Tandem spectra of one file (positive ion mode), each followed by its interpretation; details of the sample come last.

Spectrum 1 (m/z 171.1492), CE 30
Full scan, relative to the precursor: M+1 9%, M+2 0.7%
55.0548; 0.074 = C4H7+ / 69.0705; 0.181 = C5H9+ / 72.0449; 0.675 = C3H6NO+ / 73.0654; 0.021 / 83.0858; 0.183 = C6H11+ / 89.0710; 0.875 = C3H9N2O+ / 89.9399; 0.028 / 125.1325; 0.047 / 125.9604; 0.020 / 130.9665; 0.035 / 148.9771; 0.116 / 171.1493; 1.000 = C9H19N2O+ (precursor)
Identity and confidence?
Likely formula C9H18N2O ([M+H]+, ion C9H19N2O+). Eluted at 320 s.
Possible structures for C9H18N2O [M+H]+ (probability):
3-Cyclohexyl-1,1-dimethylurea, CN(C)C(=O)NC1CCCCC1, p=0.27
not listed, p=0.73

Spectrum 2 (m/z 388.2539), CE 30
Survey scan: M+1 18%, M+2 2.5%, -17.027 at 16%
86.0964; 0.025 / 87.0441; 0.118 = C4H7O2+ / 89.0598; 1.000 = C4H9O2+ / 107.0704; 0.029 / 133.0859; 0.545 / 177.1121; 0.207 = C8H17O4+ / 219.1223; 0.026 / 221.1389; 0.032 / 249.8641; 0.023 / 283.1751; 0.061 = C12H27O7+ / 327.2009; 0.051 = C14H31O8+ / 371.1822; 0.031 / 371.2279; 0.635 = C16H35O9+ / 372.2307; 0.047 / 388.2535; 0.098 = C16H38NO9+ (precursor)
What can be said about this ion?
[M+NH4]+ of C16H34O9: Octaethylene glycol, OCCOCCOCCOCCOCCOCCOCCOCCO. Eluted at 320 s.
Possible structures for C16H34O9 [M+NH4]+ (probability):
Octaethylene glycol, OCCOCCOCCOCCOCCOCCOCCOCCO, p=0.91
not listed, p=0.09

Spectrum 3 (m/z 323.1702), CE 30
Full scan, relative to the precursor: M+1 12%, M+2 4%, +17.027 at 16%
59.0498; 0.076 = C3H7O+ / 70.0656; 0.026 / 72.0810; 0.023 / 81.0338; 0.023 / 87.0441; 0.265 = C4H7O2+ / 89.0599; 0.344 = C4H9O2+ / 103.0389; 1.000 = C4H7O3+ / 103.0757; 0.039 / 116.9284; 0.022 / 121.0859; 0.046 = C5H13O3+ / 131.0702; 0.079 = C6H11O3+ / 133.0860; 0.150 / 147.0652; 0.165 = C6H11O4+ / 164.1073; 0.068 / 175.0960; 0.023 / 191.0918; 0.084 = C8H15O5+
What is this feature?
The ion is C14H27O8+. Eluted at 324 s.

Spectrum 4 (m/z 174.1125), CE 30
57.0706; 0.241 = C4H9+ / 69.0702; 0.080 = C5H9+ / 72.0449; 0.046 = C3H6NO+ / 85.0649; 0.126 = C5H9O+ / 86.0059; 0.087 / 87.0440; 0.104 = C4H7O2+ / 88.0218; 0.071 / 90.0550; 0.242 = C3H8NO2+ / 90.9034; 0.037 / 95.0855; 0.106 = C7H11+ / 97.0648; 0.048 = C6H9O+ / 110.0968; 0.043 = C7H12N+ / 118.0652; 0.138 / 128.0164; 0.098 / 132.0809; 0.546 / 138.0910; 0.050 = C8H12NO+ / 145.0884; 0.079 / 146.0600; 0.117 / 151.9375; 0.043 / 156.1018; 1.000 = C8H14NO2+ / 157.1047; 0.049 / 158.0966; 0.049 / 159.1045; 0.178
Identity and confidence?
The ion is C8H16NO3+. Eluted at 308 s.
Possible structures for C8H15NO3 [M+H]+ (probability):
swainsonine, OC1CN2CCCC(O)C2C1O, p=0.12
N-(2-hydroxy-3-oxopropyl)-2-methylbutanamide, CCC(C)C(=O)NCC(O)C=O, p=0.07
not listed, p=0.81

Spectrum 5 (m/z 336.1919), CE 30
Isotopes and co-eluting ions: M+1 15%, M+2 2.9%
70.0655; 0.065 = C4H8N+ / 72.0813; 0.447 = C4H10N+ / 84.0811; 0.035 / 103.0390; 0.045 = C4H7O3+ / 104.9986; 0.026 / 120.0807; 1.000 = C8H10N+ / 182.0820; 0.028 / 189.1232; 0.043 = C8H17N2O3+ / 219.1494; 0.599 = C13H19N2O+ / 247.1443; 0.438 = C14H19N2O2+ / 301.3197; 0.029 / 336.1940; 0.060 = C17H26N3O4+ (precursor)
Annotation?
Likely formula C17H25N3O4 ([M+H]+, ion C17H26N3O4+). Eluted at 317 s.
Possible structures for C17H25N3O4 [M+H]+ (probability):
Phe-Val-Ala, CC(NC(=O)C(NC(=O)C(N)Cc1ccccc1)C(C)C)C(=O)O, p=0.45
Phe-Ala-Val, CC(NC(=O)C(N)Cc1ccccc1)C(=O)NC(C(=O)O)C(C)C, p=0.08
not listed, p=0.47

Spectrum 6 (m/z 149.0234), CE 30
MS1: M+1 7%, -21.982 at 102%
85.9226; 0.044 / 90.9148; 0.049 / 93.0338; 0.063 = C6H5O+ / 121.0284; 0.225 = C7H5O2+ / 121.0392; 0.055 / 146.9049; 0.044 / 149.0235; 1.000 = C8H5O3+ (precursor)
What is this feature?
The ion is C8H5O3+. May be an in-source fragment. Eluted at 307 s.

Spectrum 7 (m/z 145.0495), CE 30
64.9784; 0.132 / 70.0037; 0.254 / 71.0496; 0.255 = C4H7O+ / 77.0514; 0.136 / 87.8943; 0.152 / 89.9366; 0.153 / 99.0441; 1.000 = C5H7O2+ / 121.9657; 0.278 / 127.0392; 0.224 = C6H7O3+
Identity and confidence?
The ion is C6H9O4+. Eluted at 310 s.

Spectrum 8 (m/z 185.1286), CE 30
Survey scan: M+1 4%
55.0548; 0.123 = C4H7+ / 60.0449; 0.040 / 69.0704; 0.036 / 83.0857; 0.353 = C6H11+ / 84.0444; 0.032 / 85.0287; 0.030 / 107.0856; 0.021 / 116.9721; 0.022 / 117.9796; 0.039 / 126.0550; 0.030 / 126.0912; 1.000 = C7H12NO+ / 127.0946; 0.036 / 168.1014; 0.060 = C9H14NO2+ / 185.1285; 0.254 = C9H17N2O2+ (precursor)
What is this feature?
The ion is C9H17N2O2+. Eluted at 326 s.

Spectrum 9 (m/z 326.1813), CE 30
87.0442; 0.029 / 89.0598; 1.000 = C4H9O2+ / 98.9841; 0.044 / 107.0703; 0.029 / 133.0859; 0.565 / 177.1121; 0.137 = C8H17O4+ / 221.1386; 0.020 / 239.1491; 0.026 / 283.1753; 0.025
Best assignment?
The ion is C13H28NO8+. Eluted at 329 s.

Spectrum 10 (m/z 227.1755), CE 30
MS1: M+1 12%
69.0704; 0.031 / 84.0813; 0.028 / 86.0967; 0.061 = C5H12N+ / 114.0913; 1.000 = C6H12NO+ / 115.0946; 0.032 / 116.9721; 0.024 / 157.9929; 0.029
Annotation?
The ion is C12H23N2O2+. Eluted at 310 s.

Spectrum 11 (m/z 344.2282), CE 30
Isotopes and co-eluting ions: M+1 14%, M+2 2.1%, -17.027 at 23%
87.0442; 0.050 = C4H7O2+ / 89.0598; 1.000 = C4H9O2+ / 107.0705; 0.023 / 133.0859; 0.560 / 177.1122; 0.145 = C8H17O4+ / 221.1384; 0.027 / 239.1485; 0.028 / 283.1756; 0.023 / 327.2015; 0.816 = C14H31O8+ / 328.2052; 0.046 / 344.2285; 0.033 = C14H34NO8+ (precursor)
What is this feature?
[M+NH4]+ of C14H30O8: heptaethylene glycol, OCCOCCOCCOCCOCCOCCOCCO. Eluted at 333 s.
Possible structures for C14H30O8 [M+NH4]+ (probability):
heptaethylene glycol, OCCOCCOCCOCCOCCOCCOCCO, p=0.96
not listed, p=0.04

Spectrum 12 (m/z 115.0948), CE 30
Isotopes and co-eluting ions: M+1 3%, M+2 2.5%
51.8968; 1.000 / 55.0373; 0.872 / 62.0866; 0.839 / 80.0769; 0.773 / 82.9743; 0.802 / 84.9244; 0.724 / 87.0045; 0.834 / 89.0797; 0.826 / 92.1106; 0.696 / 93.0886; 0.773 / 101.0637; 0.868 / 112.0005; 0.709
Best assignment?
No annotation. Eluted at 333 s.

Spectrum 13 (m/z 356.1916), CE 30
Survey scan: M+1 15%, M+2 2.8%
59.0498; 0.070 = C3H7O+ / 70.0655; 0.074 / 87.0442; 0.191 = C4H7O2+ / 89.0598; 0.067 = C4H9O2+ / 91.0572; 0.048 / 103.0388; 0.567 = C4H7O3+ / 103.0753; 0.086 = C5H11O2+ / 133.0862; 0.066 / 163.0964; 0.054 = C7H15O4+ / 191.0906; 0.057 = C8H15O5+ / 235.1174; 0.050 = C10H19O6+ / 265.1280; 0.435 = C11H21O7+ / 280.1400; 0.044 = C11H22NO7+ / 311.1345; 0.350 = C12H23O9+ / 356.1910; 1.000 = C14H30NO9+ (precursor)
Identity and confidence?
The ion is C14H30NO9+. Eluted at 314 s.

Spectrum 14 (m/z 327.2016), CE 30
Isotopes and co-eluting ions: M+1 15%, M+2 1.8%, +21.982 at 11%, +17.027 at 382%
87.0442; 0.030 / 89.0598; 1.000 = C4H9O2+ / 107.0703; 0.026 / 130.0862; 0.021 / 133.0858; 0.572 / 177.1121; 0.151 = C8H17O4+ / 221.1383; 0.023 / 239.1489; 0.030 / 283.1752; 0.027 / 327.2014; 0.232 = C14H31O8+ (precursor)
Annotation?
The ion is C14H31O8+. Eluted at 329 s.

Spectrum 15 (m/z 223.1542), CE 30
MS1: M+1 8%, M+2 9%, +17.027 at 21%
58.0658; 0.106 / 59.0497; 0.755 = C3H7O+ / 69.0703; 0.046 = C5H9+ / 73.0288; 0.134 = C3H5O2+ / 79.0545; 0.069 = C6H7+ / 87.0443; 0.068 = C4H7O2+ / 89.0597; 1.000 = C4H9O2+ / 93.0698; 0.307 = C7H9+ / 103.0754; 0.089 = C5H11O2+ / 107.0701; 0.109 = C4H11O3+ / 116.8436; 0.046 / 117.0545; 0.081 = C5H9O3+ / 117.0911; 0.062 = C6H13O2+ / 121.0649; 0.155 = C8H9O+ / 130.0863; 0.053 / 147.1018; 0.108 = C7H15O3+ / 149.0233; 0.439 / 155.9749; 0.120 / 156.9831; 0.042 / 165.0547; 0.283 / 177.0546; 0.107 / 177.9561; 0.083 / 200.9722; 0.118
Best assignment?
Likely formula C10H22O5 ([M+H]+, ion C10H23O5+). Class: Organooxygen compounds. Eluted at 326 s.
Possible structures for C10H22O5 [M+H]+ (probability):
CC(O)COC(C)COCCOCCO (in silico), p=0.13
2-[2-[2-(2-hydroxyethoxy)ethoxy]propoxy]propan-1-ol, CC(CO)OCC(C)OCCOCCO, p=0.04
Tetraglyme, COCCOCCOCCOCCOC, p=0.04
not listed, p=0.79

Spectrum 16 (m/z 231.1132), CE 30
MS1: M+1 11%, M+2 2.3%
72.0813; 0.140 / 74.0243; 0.060 = C2H4NO2+ / 86.0966; 0.107 / 100.1156; 0.036 / 130.0652; 0.179 = C9H8N+ / 144.0810; 0.686 = C10H10N+ / 146.0600; 0.112 = C9H8NO+ / 146.0964; 0.150 / 154.0652; 0.053 = C11H8N+ / 157.0886; 0.041 / 158.0966; 1.000 = C11H12N+ / 168.0806; 0.199 = C12H10N+ / 174.1277; 0.178 / 185.1078; 0.122 = C12H13N2+ / 187.1231; 0.076 = C12H15N2+ / 188.0706; 0.373 = C11H10NO2+ / 202.0858; 0.038 / 214.0864; 0.393 = C13H12NO2+ / 231.1131; 0.382 = C13H15N2O2+ (precursor)
Which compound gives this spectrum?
C13H14N2O2, [M+H]+: Tetrahydroharman-3-carboxylic acid or an isomer (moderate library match). CC1NC(C(=O)O)Cc2c1[nH]c1ccccc21. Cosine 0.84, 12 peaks. Eluted at 333 s.

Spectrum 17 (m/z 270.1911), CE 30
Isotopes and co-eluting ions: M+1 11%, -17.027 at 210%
59.0499; 0.066 = C3H7O+ / 69.0487; 0.042 / 70.0660; 0.052 / 70.0695; 0.069 / 78.8802; 0.037 / 83.0606; 0.051 / 84.0446; 0.312 / 86.0967; 0.079 / 87.0441; 0.060 = C4H7O2+ / 89.0598; 0.878 = C4H9O2+ / 96.0857; 0.131 / 101.0711; 0.042 / 107.0701; 0.047 = C4H11O3+ / 129.0659; 0.182 / 130.0499; 1.000 / 133.0855; 0.221 / 141.1071; 0.136 / 147.0765; 0.118 / 177.1121; 0.300 = C8H17O4+ / 179.0004; 0.113 / 195.1232; 0.132 = C8H19O5+ / 228.0602; 0.046 / 252.1381; 0.044 / 253.1645; 0.422 = C11H25O6+ / 259.1351; 0.049
What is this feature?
The ion is C11H28NO6+. Eluted at 309 s.

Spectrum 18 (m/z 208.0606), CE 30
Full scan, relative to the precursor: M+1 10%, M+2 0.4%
162.0550; 1.000 = C9H8NO2+ / 163.0585; 0.038 / 190.0497; 0.077 = C10H8NO3+ / 208.0609; 0.021 = C10H10NO4+ (precursor)
Identity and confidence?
Likely formula C10H9NO4 ([M+H]+, ion C10H10NO4+). Eluted at 312 s.
Possible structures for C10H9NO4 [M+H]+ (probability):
2-(6-hydroxy-2-oxo-1,3-dihydroindol-3-yl)acetic acid, O=C(O)CC1C(=O)Nc2cc(O)ccc21, p=0.08
2-(7-hydroxy-2-oxo-1,3-dihydroindol-3-yl)acetic acid, O=C(O)CC1C(=O)Nc2c(O)cccc21, p=0.07
2-(5-hydroxy-2-oxo-1,3-dihydroindol-3-yl)acetic acid, O=C(O)CC1C(=O)Nc2ccc(O)cc21 (in silico), p=0.05
not listed, p=0.80

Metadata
Acquired on: Thermo Scientific Q Exactive Plus
